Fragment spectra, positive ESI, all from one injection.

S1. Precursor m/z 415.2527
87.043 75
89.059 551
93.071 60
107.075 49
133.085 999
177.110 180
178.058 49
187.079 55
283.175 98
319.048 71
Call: The ion is C18H39O10+. Possibly formed in the source. Estimated probability 1.00. Eluted at 43 s.

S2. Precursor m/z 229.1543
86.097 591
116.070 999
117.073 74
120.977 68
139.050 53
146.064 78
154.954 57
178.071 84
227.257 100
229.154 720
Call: Fragments: 116.070 C5H10NO2+, 86.097 C5H12N+. C11H21N2O3+; most likely C11H20N2O3 as [M+H]+. No structure assigned. Estimated probability 0.96. Eluted at 98 s.
Ranked candidates for C11H20N2O3 [M+H]+: H-Ile-Pro-OH, CCC(C)C(N)C(=O)N1CCCC1C(=O)O (26%); Leucylproline, CC(C)CC(N)C(=O)N1CCCC1C(=O)O (13%); not listed (61%)

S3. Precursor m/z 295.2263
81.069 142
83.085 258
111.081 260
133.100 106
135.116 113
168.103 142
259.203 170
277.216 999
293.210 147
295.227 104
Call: The ion is C18H31O3+. Estimated probability 1.00. Eluted at 181 s.

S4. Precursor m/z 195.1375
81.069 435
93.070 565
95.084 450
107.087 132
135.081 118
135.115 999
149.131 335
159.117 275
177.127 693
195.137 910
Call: The ion is C12H19O2+. Estimated probability 1.00. Eluted at 185 s.

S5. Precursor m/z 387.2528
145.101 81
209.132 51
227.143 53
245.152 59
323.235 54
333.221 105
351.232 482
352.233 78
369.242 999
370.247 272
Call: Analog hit: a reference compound | CC(C=CC(=O)O)C1CCC2C3C(=O)CC4CC(O)CCC4(C)C3CCC12C | [M+H-H2O]+ | delta +15.9949 | +O. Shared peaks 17, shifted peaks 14. That gives C24H35O4+. The formula is firmer than the structure. Eluted at 204 s.

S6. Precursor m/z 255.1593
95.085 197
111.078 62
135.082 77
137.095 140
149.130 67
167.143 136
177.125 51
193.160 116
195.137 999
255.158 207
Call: The ion is C14H23O4+. Estimated probability 0.93. Eluted at 205 s.
Ranked candidates for C14H22O4 [M+H]+: (6-heptyl-5-oxo-2H-pyran-2-yl) acetate, CCCCCCCC1OC(OC(C)=O)C=CC1=O (8%); Pestalolide B, C=C1C(=O)OC(C(=O)OC)C1CCCCCCC (4%); not listed (88%)

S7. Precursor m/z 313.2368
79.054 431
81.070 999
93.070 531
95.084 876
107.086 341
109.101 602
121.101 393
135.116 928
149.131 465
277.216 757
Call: Main product ions: 135.116 C10H15+, 81.070 C6H9+. The ion is C18H33O4+. Estimated probability 1.00. Eluted at 219 s.

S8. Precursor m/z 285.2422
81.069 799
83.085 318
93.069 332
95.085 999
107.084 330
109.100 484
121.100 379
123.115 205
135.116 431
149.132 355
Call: The ion is C17H33O3+. Estimated probability 0.99. Eluted at 245 s.

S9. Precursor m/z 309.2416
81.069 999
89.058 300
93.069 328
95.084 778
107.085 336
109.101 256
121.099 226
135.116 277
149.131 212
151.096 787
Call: Main product ions: 135.116 C10H15+, 109.101 C8H13+, 107.085 C8H11+, 95.084 C7H11+, 93.069 C7H9+, 81.069 C6H9+. The ion is C19H33O3+. Estimated probability 1.00. Eluted at 282 s.

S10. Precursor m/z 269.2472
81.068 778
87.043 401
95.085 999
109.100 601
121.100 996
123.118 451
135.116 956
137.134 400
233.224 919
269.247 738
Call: Fragments: 233.224 C17H29+, 135.116 C10H15+, 121.100 C9H13+, 109.100 C8H13+, 95.085 C7H11+, 87.043 C4H7O2+. The ion is C17H33O2+. Estimated probability 1.00. Eluted at 283 s.

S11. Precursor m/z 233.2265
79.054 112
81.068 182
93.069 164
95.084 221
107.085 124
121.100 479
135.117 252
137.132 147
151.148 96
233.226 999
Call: Assigned ions: 135.117 C10H15+, 121.100 C9H13+. The ion is C17H29+. Estimated probability 1.00. Eluted at 285 s.

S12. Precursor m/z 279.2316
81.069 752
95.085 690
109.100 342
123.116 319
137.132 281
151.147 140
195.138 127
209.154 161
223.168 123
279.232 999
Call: Fragments: 109.100 C8H13+, 95.085 C7H11+, 81.069 C6H9+. The ion is C18H31O2+. Likely class: Fatty Acyls. Estimated probability 1.00. Eluted at 288 s.

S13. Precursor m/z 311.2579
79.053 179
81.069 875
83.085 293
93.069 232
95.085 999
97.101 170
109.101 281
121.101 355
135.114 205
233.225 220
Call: The ion is C19H35O3+. Estimated probability 1.00. Eluted at 326 s.

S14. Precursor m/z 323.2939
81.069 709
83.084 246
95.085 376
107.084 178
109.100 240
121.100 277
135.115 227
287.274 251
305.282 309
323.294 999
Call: The ion is C21H39O2+. Estimated probability 0.99. Eluted at 342 s.

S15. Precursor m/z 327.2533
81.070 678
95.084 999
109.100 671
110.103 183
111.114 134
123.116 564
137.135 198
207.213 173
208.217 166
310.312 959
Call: The ion is C19H35O4+. Estimated probability 0.94. Eluted at 351 s.

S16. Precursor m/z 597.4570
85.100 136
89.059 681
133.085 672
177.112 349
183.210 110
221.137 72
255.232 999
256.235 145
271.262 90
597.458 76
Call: C31H65O10+; most likely C31H64O10 as [M+H]+. No structure assigned. Estimated probability 0.91. Eluted at 358 s.
Ranked candidates for C31H64O10 [M+H]+: CCCCCCCCCCCCCOCCOCCOCCOCCOCCOCCOCCOCCOCCO (19%); CC(C)CCCCCCCCCCOCCOCCOCCOCCOCCOCCOCCOCCOCCO (5%); CCCCCCCCCCC(C)COCCOCCOCCOCCOCCOCCOCCOCCOCCO (4%); not listed (72%)

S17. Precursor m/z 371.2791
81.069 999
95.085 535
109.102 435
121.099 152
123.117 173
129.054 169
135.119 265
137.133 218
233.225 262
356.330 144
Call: Fragment formulas: 233.225 C17H29+, 109.102 C8H13+, 95.085 C7H11+, 81.069 C6H9+. The ion is C21H39O5+. Estimated probability 0.93. Eluted at 366 s.

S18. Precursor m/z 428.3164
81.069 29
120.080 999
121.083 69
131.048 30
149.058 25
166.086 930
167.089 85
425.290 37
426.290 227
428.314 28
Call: C27H41NO3, seen as [M+H]+: FA 18:2 amide of phenylalanine. Double-bond position and branching are not determined. Eluted at 385 s.

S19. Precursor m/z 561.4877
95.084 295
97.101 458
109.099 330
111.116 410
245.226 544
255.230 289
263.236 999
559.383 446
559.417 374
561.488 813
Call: The ion is C36H65O4+. Estimated probability 1.00. Eluted at 388 s.

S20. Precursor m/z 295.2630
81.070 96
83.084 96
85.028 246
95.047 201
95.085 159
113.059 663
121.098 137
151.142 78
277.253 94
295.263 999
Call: The ion is C19H35O2+. Estimated probability 0.99. Eluted at 393 s.
Ranked candidates for C19H34O2 [M+H]+: butan-2-yl (2E,4E)-3,7,11-trimethyldodeca-2,4-dienoate, CCC(C)OC(=O)C=C(C)C=CCC(C)CCCC(C)C (14%); [(2E)-3,7-dimethylocta-2,6-dienyl] nonanoate, CCCCCCCCC(=O)OCC=C(C)CCC=C(C)C (11%); 2-methylpropyl (2E,4E)-3,7,11-trimethyldodeca-2,4-dienoate, CC(C=CCC(C)CCCC(C)C)=CC(=O)OCC(C)C (10%); propan-2-yl 3,8,12-trimethyltrideca-2,4-dienoate, CC(C=CCCC(C)CCCC(C)C)=CC(=O)OC(C)C (4%); tert-butyl (2E,4E)-3,7,11-trimethyldodeca-2,4-dienoate, CC(C=CCC(C)CCCC(C)C)=CC(=O)OC(C)(C)C (4%); not listed (57%)

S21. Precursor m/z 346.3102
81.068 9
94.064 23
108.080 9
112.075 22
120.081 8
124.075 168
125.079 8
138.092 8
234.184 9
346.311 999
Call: Fragments: 234.184 C15H24NO+, 124.075 C7H10NO+, 112.075 C6H10NO+, 94.064 C6H8N+. The ion is C23H40NO+. Estimated probability 0.99. Eluted at 434 s.

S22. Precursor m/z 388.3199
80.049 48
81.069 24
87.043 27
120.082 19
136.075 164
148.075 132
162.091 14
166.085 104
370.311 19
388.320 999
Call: The ion is C25H42NO2+. Estimated probability 0.99. Eluted at 436 s.

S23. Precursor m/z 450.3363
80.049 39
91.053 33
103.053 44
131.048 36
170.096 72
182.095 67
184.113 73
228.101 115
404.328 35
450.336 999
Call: The ion is C30H44NO2+. Estimated probability 0.93. Eluted at 459 s.

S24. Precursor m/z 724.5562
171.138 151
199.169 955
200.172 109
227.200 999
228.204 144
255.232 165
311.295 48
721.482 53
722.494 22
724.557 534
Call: C38H78NO11+; most likely C38H74O11 as [M+NH4]+. No structure assigned. Estimated probability 0.98. Eluted at 476 s.
Ranked candidates for C38H74O11 [M+NH4]+: CCCCCCCCCCCC(=O)OCCOCCOCCOCCOCCOCCOCCOCCOC(=O)CCCCCCCCC (30%); not listed (70%)

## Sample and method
Source: Homo sapiens
Mass spectrometer: maXis
Sample: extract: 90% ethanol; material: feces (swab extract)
Data set: AMG 500 09202016
Tags: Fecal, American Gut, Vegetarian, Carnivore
